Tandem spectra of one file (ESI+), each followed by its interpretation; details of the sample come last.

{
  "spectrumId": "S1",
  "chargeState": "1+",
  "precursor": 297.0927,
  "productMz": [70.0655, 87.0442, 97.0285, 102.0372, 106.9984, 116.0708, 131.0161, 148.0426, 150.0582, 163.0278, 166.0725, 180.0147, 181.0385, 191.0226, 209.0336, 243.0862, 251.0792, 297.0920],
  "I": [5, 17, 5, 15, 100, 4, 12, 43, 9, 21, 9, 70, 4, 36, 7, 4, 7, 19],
  "ion": ["", "", "", "C4H8NS+", "C3H7S2+", "C5H10NO2+", "C5H7O2S+", "C5H10NO2S+", "C5H12NO2S+", "", "", "C5H10NO2S2+", "", "", "", "", "", "C10H21N2O4S2+ (precursor)"]
}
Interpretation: C10H20N2O4S2, [M+H]+: Penicillamine disulfide or an isomer (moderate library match). CC(C)(SSC(C)(C)C(N)C(=O)O)C(N)C(=O)O. Class: Carboxylic acids and derivatives. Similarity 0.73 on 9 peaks. Retention time: 0.4 min.

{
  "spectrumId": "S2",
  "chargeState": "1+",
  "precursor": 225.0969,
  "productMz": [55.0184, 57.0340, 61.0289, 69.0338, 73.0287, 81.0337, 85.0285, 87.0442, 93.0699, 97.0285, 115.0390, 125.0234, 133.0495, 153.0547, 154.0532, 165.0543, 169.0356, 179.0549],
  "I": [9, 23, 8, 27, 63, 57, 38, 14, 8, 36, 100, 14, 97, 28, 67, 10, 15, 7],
  "ion": ["C3H3O+", "C3H5O+", "C2H5O2+", "C4H5O+", "C3H5O2+", "C5H5O+", "C4H5O2+", "C4H7O2+", "C7H9+", "C5H5O2+", "C5H7O3+", "C6H5O3+", "C5H9O4+ loss of C3H8O3", "C8H9O3+ loss of H8O4", "", "", "", "C6H11O6+ loss of C2H6O"]
}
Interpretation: Ion C8H17O7+, likely [M+H]+ of C8H16O7; structure open. Retention time: 0.4 min.
Candidates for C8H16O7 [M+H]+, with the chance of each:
- ethyl (2R,3S,4R,5R)-2,3,4,5,6-pentahydroxyhexanoate, CCOC(=O)C(O)C(O)C(O)C(O)CO (in silico) (14%)
- 3-ethylperoxy-2,4,5,6-tetrahydroxyhexanal, CCOOC(C(O)C=O)C(O)C(O)CO (3%)
- CCOCC(O)C(O)C(O)C(O)C(=O)O (in silico) (3%)
- none of these (80%)

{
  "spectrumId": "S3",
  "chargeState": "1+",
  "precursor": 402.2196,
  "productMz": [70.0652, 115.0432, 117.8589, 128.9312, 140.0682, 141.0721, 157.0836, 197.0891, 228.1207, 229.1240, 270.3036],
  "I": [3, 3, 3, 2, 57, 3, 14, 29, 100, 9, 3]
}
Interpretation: Unknown. Retention time: 0.7 min.

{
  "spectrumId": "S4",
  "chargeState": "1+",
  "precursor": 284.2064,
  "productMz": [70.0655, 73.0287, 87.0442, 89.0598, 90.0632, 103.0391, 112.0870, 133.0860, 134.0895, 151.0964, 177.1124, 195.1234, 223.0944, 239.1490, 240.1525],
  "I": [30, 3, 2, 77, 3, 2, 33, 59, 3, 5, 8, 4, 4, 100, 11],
  "ion": ["", "", "", "C4H9O2+", "", "", "", "C6H13O3+", "", "C6H15O4+", "", "", "", "C10H23O6+ loss of C2H7N", ""]
}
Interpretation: Ion formula C12H30NO6+; adduct and structure open. Class: Organooxygen compounds. Retention time: 1.1 min.

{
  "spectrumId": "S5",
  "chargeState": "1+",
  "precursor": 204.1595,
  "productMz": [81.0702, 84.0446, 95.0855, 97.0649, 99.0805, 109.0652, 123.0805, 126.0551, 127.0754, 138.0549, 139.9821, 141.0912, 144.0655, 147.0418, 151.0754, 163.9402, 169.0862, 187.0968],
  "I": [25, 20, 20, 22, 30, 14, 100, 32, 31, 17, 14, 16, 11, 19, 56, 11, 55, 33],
  "ion": ["C6H9+", "", "C7H11+", "C6H9O+", "C6H11O+", "C7H9O+ loss of C3H13NO2", "C8H11O+ loss of C2H11NO2", "", "C7H11O2+ loss of C3H11NO", "", "", "C8H13O2+ loss of C2H9NO", "", "", "", "", "", ""]
}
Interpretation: Ion formula C10H22NO3+; adduct and structure open. Retention time: 1.4 min.

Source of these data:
Species: Homo sapiens
Acquired on: Q Exactive
Run details: extract: ethanol-water (9:1); material: feces; method: C18 reverse phase, positive ESI, Q Exactive; time: day 2
Tags: SEED, untargeted metabolomics, fecal
